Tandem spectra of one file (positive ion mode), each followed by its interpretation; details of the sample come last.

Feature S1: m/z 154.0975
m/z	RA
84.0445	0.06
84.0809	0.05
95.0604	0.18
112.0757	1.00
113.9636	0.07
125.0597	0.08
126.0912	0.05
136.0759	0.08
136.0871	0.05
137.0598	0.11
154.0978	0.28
Ion C7H12N3O+, likely [M+H]+ of C7H11N3O; structure open. Estimated probability 0.98. Observed at 43 s.
Fragment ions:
  154.0978: C7H12N3O+ (precursor)
  136.0871: C7H10N3+ loss of H2O
  112.0757: C6H10NO+ loss of CH2N2
  95.0604: C5H7N2+ loss of C2H5NO
  84.0809: C5H10N+ loss of C2H2N2O
  84.0445: C4H6NO+ loss of C3H6N2

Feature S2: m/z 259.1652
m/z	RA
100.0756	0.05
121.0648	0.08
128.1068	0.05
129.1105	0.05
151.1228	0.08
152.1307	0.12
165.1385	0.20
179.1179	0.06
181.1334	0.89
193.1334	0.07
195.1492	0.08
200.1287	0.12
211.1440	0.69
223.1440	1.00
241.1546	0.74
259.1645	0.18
Ion C12H23N2O4+, likely [M+H]+ of C12H22N2O4; structure open. Estimated probability 0.97. Observed at 35 s.
Chance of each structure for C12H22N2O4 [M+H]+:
  21% CCCCCc1ncc(C(O)C(O)C(O)CO)[nH]1 (in silico)
  79% something else
Fragment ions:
  259.1645: C12H23N2O4+ (precursor)
  241.1546: C12H21N2O3+ loss of H2O
  223.1440: C12H19N2O2+ loss of 2 H2O
  211.1440: C11H19N2O2+ loss of CH4O2
  200.1287: C10H18NO3+ loss of C2H5NO
  195.1492: C11H19N2O+ loss of CH2O2 + H2O
  193.1334: C11H17N2O+ loss of CH6O3
  181.1334: C10H17N2O+ loss of C2H6O3
  179.1179: C10H15N2O+ loss of C2H8O3
  165.1385: C10H17N2+ loss of C2H6O4
  151.1228: C9H15N2+ loss of C3H8O4
  128.1068: C7H14NO+ loss of C5H9NO3
  121.0648: C8H9O+ loss of C4H14N2O3
  100.0756: C5H10NO+ loss of C7H13NO3

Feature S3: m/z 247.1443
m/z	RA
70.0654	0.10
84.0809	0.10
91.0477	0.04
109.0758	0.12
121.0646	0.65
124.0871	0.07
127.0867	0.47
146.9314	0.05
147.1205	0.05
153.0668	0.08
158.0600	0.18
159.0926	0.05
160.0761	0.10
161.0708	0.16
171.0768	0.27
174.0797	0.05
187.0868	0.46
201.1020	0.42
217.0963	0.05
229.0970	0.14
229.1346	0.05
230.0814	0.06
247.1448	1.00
Ion formula probably C14H19N2O2+. Estimated probability 0.84. Observed at 55 s.
Fragment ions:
  247.1448: C14H19N2O2+ (precursor)
  217.0963: C12H13N2O2+ loss of C2H6
  201.1020: C12H13N2O+ loss of C2H6O
  187.0868: C11H11N2O+ loss of C3H8O
  161.0708: C9H9N2O+ loss of C5H10O
  160.0761: C10H10NO+ loss of C4H9NO
  159.0926: C10H11N2+ loss of C4H8O2
  158.0600: C10H8NO+ loss of C4H11NO
  153.0668: C7H9N2O2+ loss of C7H10
  127.0867: C6H11N2O+ loss of C8H8O
  121.0646: C8H9O+ loss of C6H10N2O
  109.0758: C6H9N2+ loss of C8H10O2
  84.0809: C5H10N+ loss of C9H9NO2
  70.0654: C4H8N+ loss of C10H11NO2

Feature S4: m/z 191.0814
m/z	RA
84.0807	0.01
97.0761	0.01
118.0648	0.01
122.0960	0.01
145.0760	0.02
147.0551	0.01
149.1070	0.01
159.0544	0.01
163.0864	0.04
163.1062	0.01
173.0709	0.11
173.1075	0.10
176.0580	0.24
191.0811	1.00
Ion C10H11N2O2+, likely [M+H]+ of C10H10N2O2; structure open. Estimated probability 0.92. Observed at 37 s.
Fragment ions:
  191.0811: C10H11N2O2+ (precursor)
  176.0580: C9H8N2O2+•
  173.0709: C10H9N2O+ loss of H2O
  163.0864: C9H11N2O+ loss of CO
  159.0544: C9H7N2O+ loss of CH4O
  147.0551: C8H7N2O+ loss of C2H4O
  145.0760: C9H9N2+ loss of CH2O2
  118.0648: C8H8N+ loss of C2H3NO2

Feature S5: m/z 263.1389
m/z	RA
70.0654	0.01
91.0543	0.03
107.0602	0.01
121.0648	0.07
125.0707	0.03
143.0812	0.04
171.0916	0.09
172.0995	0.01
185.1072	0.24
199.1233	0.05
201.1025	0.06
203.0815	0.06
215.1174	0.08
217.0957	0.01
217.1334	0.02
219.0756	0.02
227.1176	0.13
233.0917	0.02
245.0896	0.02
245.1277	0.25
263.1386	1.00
Ion formula C14H19N2O3+; adduct and structure open. Estimated probability 0.99. Observed at 37 s.
Fragment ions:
  263.1386: C14H19N2O3+ (precursor)
  245.1277: C14H17N2O2+ loss of H2O
  233.0917: C12H13N2O3+ loss of C2H6
  227.1176: C14H15N2O+ loss of 2 H2O
  219.0756: C11H11N2O3+ loss of C3H8
  217.1334: C13H17N2O+ loss of CH2O2
  215.1174: C13H15N2O+ loss of CH4O2
  203.0815: C11H11N2O2+ loss of C3H8O
  201.1025: C12H13N2O+ loss of C2H6O2
  199.1233: C13H15N2+ loss of CH2O2 + H2O
  185.1072: C12H13N2+ loss of C2H6O3
  171.0916: C11H11N2+ loss of C3H8O3
  143.0812: C6H11N2O2+ loss of C8H8O
  125.0707: C6H9N2O+ loss of C8H10O2
  121.0648: C8H9O+ loss of C6H10N2O2
  107.0602: C6H7N2+ loss of C8H12O3
  91.0543: C7H7+ loss of C7H12N2O3
  70.0654: C4H8N+ loss of C10H11NO3

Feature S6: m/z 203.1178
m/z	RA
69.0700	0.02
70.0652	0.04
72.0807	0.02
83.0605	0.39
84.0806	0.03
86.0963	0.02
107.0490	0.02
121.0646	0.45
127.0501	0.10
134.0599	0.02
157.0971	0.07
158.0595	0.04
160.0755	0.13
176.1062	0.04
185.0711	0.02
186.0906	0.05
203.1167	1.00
Ion formula C12H15N2O+; adduct and structure open. Estimated probability 0.99. Observed at 39 s.
Chance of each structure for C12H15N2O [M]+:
  19% 4-[2-(3-methylimidazol-3-ium-1-yl)ethyl]phenol, C[n+]1ccn(CCc2ccc(O)cc2)c1
  81% something else
Fragment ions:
  203.1167: C12H15N2O+ (precursor)
  186.0906: C12H12NO+ loss of NH3
  176.1062: C11H14NO+ loss of HCN
  160.0755: C10H10NO+ loss of C2H5N
  158.0595: C10H8NO+ loss of C2H7N
  134.0599: C8H8NO+ loss of C4H7N
  121.0646: C8H9O+ loss of C4H6N2
  107.0490: C7H7O+ loss of C5H8N2
  84.0806: C5H10N+ loss of C7H5NO
  83.0605: C4H7N2+ loss of C8H8O
  72.0807: C4H10N+ loss of C8H5NO
  70.0652: C4H8N+ loss of C8H7NO
  69.0700: C5H9+ loss of C7H6N2O

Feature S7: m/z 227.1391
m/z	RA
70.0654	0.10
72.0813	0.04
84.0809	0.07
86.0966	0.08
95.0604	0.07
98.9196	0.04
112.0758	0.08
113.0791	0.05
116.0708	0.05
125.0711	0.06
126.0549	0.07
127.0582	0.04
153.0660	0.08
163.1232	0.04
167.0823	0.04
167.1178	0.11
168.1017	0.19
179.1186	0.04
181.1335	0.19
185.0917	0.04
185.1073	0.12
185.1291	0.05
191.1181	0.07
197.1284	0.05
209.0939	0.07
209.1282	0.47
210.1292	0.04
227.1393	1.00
Ion C11H19N2O3+, likely [M+H]+ of C11H18N2O3; structure open. Estimated probability 0.82. Observed at 49 s.
Fragment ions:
  227.1393: C11H19N2O3+ (precursor)
  209.1282: C11H17N2O2+ loss of H2O
  197.1284: C10H17N2O2+ loss of CH2O
  191.1181: C11H15N2O+ loss of 2 H2O
  185.1291: C9H17N2O2+ loss of C2H2O
  185.0917: C8H13N2O3+ loss of C3H6
  181.1335: C10H17N2O+ loss of CH2O2
  179.1186: C10H15N2O+ loss of CH4O2
  168.1017: C9H14NO2+ loss of C2H5NO
  167.1178: C9H15N2O+ loss of C2H4O2
  167.0823: C8H11N2O2+ loss of C3H8O
  163.1232: C10H15N2+ loss of CH2O2 + H2O
  153.0660: C7H9N2O2+ loss of C4H10O
  126.0549: C6H8NO2+ loss of C5H11NO
  125.0711: C6H9N2O+ loss of C5H10O2
  116.0708: C5H10NO2+ loss of C6H9NO
  112.0758: C6H10NO+ loss of C5H9NO2
  95.0604: C5H7N2+ loss of C6H12O3
  86.0966: C5H12N+ loss of C6H7NO3
  84.0809: C5H10N+ loss of C6H9NO3
  72.0813: C4H10N+ loss of C7H9NO3
  70.0654: C4H8N+ loss of C7H11NO3

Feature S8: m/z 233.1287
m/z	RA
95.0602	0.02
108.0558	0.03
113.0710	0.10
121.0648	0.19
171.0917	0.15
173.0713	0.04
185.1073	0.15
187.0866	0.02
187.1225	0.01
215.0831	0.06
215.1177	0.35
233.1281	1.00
Ion formula C13H17N2O2+; adduct and structure open. Estimated probability 0.96. Observed at 42 s.
Fragment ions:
  233.1281: C13H17N2O2+ (precursor)
  215.1177: C13H15N2O+ loss of H2O
  187.1225: C12H15N2+ loss of CH2O2
  187.0866: C11H11N2O+ loss of C2H6O
  185.1073: C12H13N2+ loss of CH4O2
  173.0713: C10H9N2O+ loss of C3H8O
  171.0917: C11H11N2+ loss of C2H6O2
  121.0648: C8H9O+ loss of C5H8N2O
  113.0710: C5H9N2O+ loss of C8H8O
  95.0602: C5H7N2+ loss of C8H10O2

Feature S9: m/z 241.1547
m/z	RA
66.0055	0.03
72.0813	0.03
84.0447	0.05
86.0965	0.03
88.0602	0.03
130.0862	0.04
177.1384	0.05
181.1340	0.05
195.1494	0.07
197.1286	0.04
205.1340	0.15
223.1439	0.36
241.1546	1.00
Ion C12H21N2O3+, likely [M+H]+ of C12H20N2O3; structure open. Estimated probability 0.93. Observed at 53 s.
Fragment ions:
  241.1546: C12H21N2O3+ (precursor)
  223.1439: C12H19N2O2+ loss of H2O
  205.1340: C12H17N2O+ loss of 2 H2O
  197.1286: C10H17N2O2+ loss of C2H4O
  195.1494: C11H19N2O+ loss of CH2O2
  181.1340: C10H17N2O+ loss of C2H4O2
  177.1384: C11H17N2+ loss of CH2O2 + H2O
  130.0862: C6H12NO2+ loss of C6H9NO
  86.0965: C5H12N+ loss of C7H9NO3
  84.0447: C4H6NO+ loss of C8H15NO2
  72.0813: C4H10N+ loss of C8H11NO3

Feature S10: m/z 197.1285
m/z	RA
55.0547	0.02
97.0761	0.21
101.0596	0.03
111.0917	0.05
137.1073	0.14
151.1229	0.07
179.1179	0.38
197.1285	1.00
Ion formula C10H17N2O2+; adduct and structure open. Estimated probability 1.00. Observed at 42 s.
Fragment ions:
  197.1285: C10H17N2O2+ (precursor)
  179.1179: C10H15N2O+ loss of H2O
  151.1229: C9H15N2+ loss of CH2O2
  137.1073: C8H13N2+ loss of C2H4O2
  111.0917: C6H11N2+ loss of C4H6O2
  101.0596: C5H9O2+ loss of C5H8N2
  97.0761: C5H9N2+ loss of C5H8O2
  55.0547: C4H7+ loss of C6H10N2O2

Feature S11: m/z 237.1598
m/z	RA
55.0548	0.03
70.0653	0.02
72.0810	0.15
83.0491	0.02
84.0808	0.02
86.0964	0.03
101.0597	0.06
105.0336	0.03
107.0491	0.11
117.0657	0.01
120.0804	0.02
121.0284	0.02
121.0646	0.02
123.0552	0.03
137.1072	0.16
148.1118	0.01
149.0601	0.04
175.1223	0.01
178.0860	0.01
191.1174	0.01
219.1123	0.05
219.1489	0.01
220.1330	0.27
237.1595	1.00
Ion C13H21N2O2+, likely [M+H]+ of C13H20N2O2; structure open. Estimated probability 0.90. Observed at 36 s.
Chance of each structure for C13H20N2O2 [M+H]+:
  51% N-(4-aminobutyl)-3-(4-hydroxyphenyl)propanimidic acid, NCCCCNC(=O)CCc1ccc(O)cc1
  4% N-(4-aminobutyl)-3-(2-hydroxyphenyl)propanamide, NCCCCNC(=O)CCc1ccccc1O
  45% something else
Fragment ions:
  237.1595: C13H21N2O2+ (precursor)
  220.1330: C13H18NO2+ loss of NH3
  219.1489: C13H19N2O+ loss of H2O
  191.1174: C11H15N2O+ loss of C2H6O
  178.0860: C10H12NO2+ loss of C3H9N
  175.1223: C11H15N2+ loss of C2H6O2
  149.0601: C9H9O2+ loss of C4H12N2
  148.1118: C10H14N+ loss of C3H7NO2
  137.1072: C8H13N2+ loss of C5H8O2
  123.0552: C6H7N2O+ loss of C7H14O
  121.0646: C8H9O+ loss of C5H12N2O
  121.0284: C7H5O2+ loss of C6H16N2
  120.0804: C8H10N+ loss of C5H11NO2
  117.0657: C4H9N2O2+ loss of C9H12
  107.0491: C7H7O+ loss of C6H14N2O
  105.0336: C7H5O+ loss of C6H16N2O
  101.0597: C5H9O2+ loss of C8H12N2
  86.0964: C5H12N+ loss of C8H9NO2
  84.0808: C5H10N+ loss of C8H11NO2
  83.0491: C5H7O+ loss of C8H14N2O
  72.0810: C4H10N+ loss of C9H11NO2
  70.0653: C4H8N+ loss of C9H13NO2
  55.0548: C4H7+ loss of C9H14N2O2

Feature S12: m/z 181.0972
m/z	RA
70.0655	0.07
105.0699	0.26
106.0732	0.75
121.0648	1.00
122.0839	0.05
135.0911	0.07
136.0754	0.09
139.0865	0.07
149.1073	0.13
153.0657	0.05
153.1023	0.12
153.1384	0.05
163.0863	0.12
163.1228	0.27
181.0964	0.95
Ion formula C9H13N2O2+; adduct and structure open. Estimated probability 0.97. Observed at 54 s.
Fragment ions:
  181.0964: C9H13N2O2+ (precursor)
  163.0863: C9H11N2O+ loss of H2O
  153.1023: C8H13N2O+ loss of CO
  153.0657: C7H9N2O2+ loss of C2H4
  139.0865: C7H11N2O+ loss of C2H2O
  136.0754: C8H10NO+ loss of CH3NO
  135.0911: C8H11N2+ loss of CH2O2
  121.0648: C8H9O+ loss of CH4N2O
  105.0699: C8H9+ loss of CH4N2O2
  70.0655: C4H8N+ loss of C5H5NO2

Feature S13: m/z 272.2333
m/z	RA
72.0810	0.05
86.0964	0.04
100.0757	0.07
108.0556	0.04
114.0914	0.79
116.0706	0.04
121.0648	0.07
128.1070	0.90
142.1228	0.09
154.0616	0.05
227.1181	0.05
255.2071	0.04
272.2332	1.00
Ion formula C14H30N3O2+; adduct and structure open. Estimated probability 0.98. Observed at 44 s.
Fragment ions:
  272.2332: C14H30N3O2+ (precursor)
  255.2071: C14H27N2O2+ loss of NH3
  142.1228: C8H16NO+ loss of C6H14N2O
  128.1070: C7H14NO+ loss of C7H16N2O
  121.0648: C8H9O+ loss of C6H21N3O
  116.0706: C5H10NO2+ loss of C9H20N2
  114.0914: C6H12NO+ loss of C8H18N2O
  108.0556: C5H6N3+ loss of C9H24O2
  100.0757: C5H10NO+ loss of C9H20N2O
  86.0964: C5H12N+ loss of C9H18N2O2
  72.0810: C4H10N+

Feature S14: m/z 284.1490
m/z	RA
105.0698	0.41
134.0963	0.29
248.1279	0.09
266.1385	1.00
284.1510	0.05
Ion C14H22NO5+, likely [M+H]+ of C14H21NO5; structure open. Estimated probability 0.98. Observed at 37 s.
Chance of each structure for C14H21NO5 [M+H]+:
  14% 3,4,5,6-tetrahydroxy-2-(2-phenylethylamino)hexanal, O=CC(NCCc1ccccc1)C(O)C(O)C(O)CO
  5% OCC1OC(O)(CNCCc2ccccc2)C(O)C1O (in silico)
  5% OC1COC(O)(CNCCc2ccccc2)C(O)C1O (in silico)
  3% OCC1(O)OC(CNCCc2ccccc2)C(O)C1O
  73% something else
Fragment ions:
  284.1510: C14H22NO5+ (precursor)
  266.1385: C14H20NO4+ loss of H2O
  248.1279: C14H18NO3+ loss of 2 H2O
  134.0963: C9H12N+ loss of C5H10O5
  105.0698: C8H9+ loss of C6H13NO5

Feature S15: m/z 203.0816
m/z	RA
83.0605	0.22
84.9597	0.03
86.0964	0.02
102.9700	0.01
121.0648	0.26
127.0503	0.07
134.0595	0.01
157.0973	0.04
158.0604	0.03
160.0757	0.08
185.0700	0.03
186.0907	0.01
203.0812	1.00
Ion formula C11H11N2O2+; adduct and structure open. Estimated probability 0.99. Observed at 44 s.
Fragment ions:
  203.0812: C11H11N2O2+ (precursor)
  185.0700: C11H9N2O+ loss of H2O
  160.0757: C10H10NO+ loss of HNCO
  158.0604: C10H8NO+ loss of CH3NO
  134.0595: C8H8NO+ loss of C3H3NO
  127.0503: C5H7N2O2+ loss of C6H4
  121.0648: C8H9O+ loss of C3H2N2O
  83.0605: C4H7N2+ loss of C7H4O2

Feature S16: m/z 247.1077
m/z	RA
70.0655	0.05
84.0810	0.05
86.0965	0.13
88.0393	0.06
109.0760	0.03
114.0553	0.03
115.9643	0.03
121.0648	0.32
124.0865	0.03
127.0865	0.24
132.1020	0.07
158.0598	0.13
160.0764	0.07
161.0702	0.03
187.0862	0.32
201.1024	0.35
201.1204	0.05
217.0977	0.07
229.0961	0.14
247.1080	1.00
Ion C13H15N2O3+, likely [M+H]+ of C13H14N2O3; structure open. Estimated probability 0.73. Observed at 47 s.
Chance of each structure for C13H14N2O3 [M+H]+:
  7% CC(=O)C(=O)NCCc1c[nH]c2ccc(O)cc12 (in silico)
  4% N-Acetyltryptophan, CC(=O)NC(Cc1c[nH]c2ccccc12)C(=O)O
  3% CC(=O)N(C=O)CCc1c[nH]c2ccc(O)cc12 (in silico)
  86% something else
Fragment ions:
  247.1080: C13H15N2O3+ (precursor)
  217.0977: C12H13N2O2+ loss of CH2O
  201.1024: C12H13N2O+ loss of CH2O2
  187.0862: C11H11N2O+ loss of C2H4O2
  161.0702: C9H9N2O+ loss of C4H6O2
  160.0764: C10H10NO+ loss of C3H5NO2
  158.0598: C10H8NO+ loss of C3H7NO2
  127.0865: C6H11N2O+ loss of C7H4O2
  121.0648: C8H9O+ loss of C5H6N2O2
  114.0553: C5H8NO2+ loss of C8H7NO
  109.0760: C6H9N2+ loss of C7H6O3
  88.0393: C3H6NO2+ loss of C10H9NO
  84.0810: C5H10N+ loss of C8H5NO3
  70.0655: C4H8N+ loss of C9H7NO3

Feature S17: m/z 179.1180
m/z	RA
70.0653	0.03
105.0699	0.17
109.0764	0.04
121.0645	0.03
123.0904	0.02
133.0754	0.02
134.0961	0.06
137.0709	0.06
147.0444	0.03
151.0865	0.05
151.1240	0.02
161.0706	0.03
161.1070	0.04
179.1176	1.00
Ion formula C10H15N2O+; adduct and structure open. Estimated probability 0.98. Observed at 50 s.
Fragment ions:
  179.1176: C10H15N2O+ (precursor)
  161.1070: C10H13N2+ loss of H2O
  151.0865: C8H11N2O+ loss of C2H4
  137.0709: C7H9N2O+ loss of C3H6
  134.0961: C9H12N+ loss of CH3NO
  133.0754: C8H9N2+ loss of C2H6O
  121.0645: C8H9O+ loss of C2H6N2
  109.0764: C6H9N2+ loss of C4H6O
  105.0699: C8H9+ loss of C2H6N2O
  70.0653: C4H8N+ loss of C6H7NO

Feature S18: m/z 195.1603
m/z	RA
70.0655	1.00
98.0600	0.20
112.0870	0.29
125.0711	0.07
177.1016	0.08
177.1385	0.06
Ion formula C10H19N4+; adduct and structure open. Estimated probability 0.99. Observed at 47 s.
Fragment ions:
  112.0870: C5H10N3+ loss of C5H9N
  70.0655: C4H8N+ loss of C6H11N3

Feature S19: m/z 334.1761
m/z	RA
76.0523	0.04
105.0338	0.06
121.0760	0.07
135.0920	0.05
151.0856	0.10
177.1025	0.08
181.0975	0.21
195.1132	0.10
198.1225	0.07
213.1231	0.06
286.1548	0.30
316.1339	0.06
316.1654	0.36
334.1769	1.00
Ion formula probably C17H24N3O4+. Estimated probability 0.74. Observed at 56 s.
Fragment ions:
  334.1769: C17H24N3O4+ (precursor)
  316.1654: C17H22N3O3+ loss of H2O
  286.1548: C16H20N3O2+ loss of CH4O2
  213.1231: C10H17N2O3+ loss of C7H7NO
  195.1132: C10H15N2O2+ loss of C7H9NO2
  181.0975: C9H13N2O2+ loss of C8H11NO2
  177.1025: C10H13N2O+ loss of C7H11NO3
  151.0856: C8H11N2O+ loss of C9H13NO3
  135.0920: C8H11N2+ loss of C9H13NO4
  121.0760: C7H9N2+
  105.0338: C7H5O+

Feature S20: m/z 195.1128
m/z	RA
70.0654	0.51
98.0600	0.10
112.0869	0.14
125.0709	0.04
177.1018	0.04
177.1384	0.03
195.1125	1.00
Ion formula C10H15N2O2+; adduct and structure open. Estimated probability 1.00. Observed at 45 s.
Fragment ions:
  195.1125: C10H15N2O2+ (precursor)
  177.1018: C10H13N2O+ loss of H2O
  125.0709: C6H9N2O+ loss of C4H6O
  98.0600: C5H8NO+ loss of C5H7NO
  70.0654: C4H8N+ loss of C6H7NO2

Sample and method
Source given for the study: environmental samples
Mass spectrometer: Q Exactive
This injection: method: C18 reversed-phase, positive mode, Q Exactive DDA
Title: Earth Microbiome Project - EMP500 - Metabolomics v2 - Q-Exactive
